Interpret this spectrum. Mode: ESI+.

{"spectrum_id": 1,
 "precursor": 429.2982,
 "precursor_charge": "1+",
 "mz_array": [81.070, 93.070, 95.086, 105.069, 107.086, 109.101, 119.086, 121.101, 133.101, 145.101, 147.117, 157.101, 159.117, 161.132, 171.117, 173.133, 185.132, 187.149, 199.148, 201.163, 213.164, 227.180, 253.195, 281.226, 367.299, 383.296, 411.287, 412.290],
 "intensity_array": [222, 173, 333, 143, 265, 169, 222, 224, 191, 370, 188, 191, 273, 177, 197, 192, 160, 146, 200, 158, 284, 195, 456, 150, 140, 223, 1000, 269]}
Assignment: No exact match. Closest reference: Varanic acid, CC(CCC(O)C(C)C(=O)O)C1CCC2C3C(O)CC4CC(O)CCC4(C)C3CC(O)C12C ([M+H-2H2O]+ 431.3156), shifted by -2.0157 (-H2). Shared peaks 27, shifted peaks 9. Ion formula C27H41O4+. The formula is firmer than the structure. RT = 4.6 min.
Peaks: m/z 105.069 C8H9+; m/z 107.086 C8H11+; m/z 109.101 C8H13+; m/z 119.086 C9H11+; m/z 121.101 C9H13+; m/z 133.101 C10H13+; m/z 145.101 C11H13+; m/z 147.117 C11H15+; m/z 157.101 C12H13+; m/z 159.117 C12H15+; m/z 161.132 C12H17+; m/z 171.117 C13H15+; m/z 173.133 C13H17+; m/z 185.132 C14H17+; m/z 187.149 C14H19+; m/z 199.148 C15H19+; m/z 201.163 C15H21+; m/z 213.164 C16H21+; m/z 227.180 C17H23+; m/z 253.195 C19H25+; m/z 281.226 C21H29+; m/z 367.299 C26H39O+; m/z 411.287 C27H39O3+

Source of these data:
Source: Mus musculus
MS platform: Q Exactive
Study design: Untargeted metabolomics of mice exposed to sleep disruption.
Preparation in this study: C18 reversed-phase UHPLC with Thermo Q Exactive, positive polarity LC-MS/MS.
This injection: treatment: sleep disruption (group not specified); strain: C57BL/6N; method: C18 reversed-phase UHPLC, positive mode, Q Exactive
Data set: ONR MouseStudy
MassIVE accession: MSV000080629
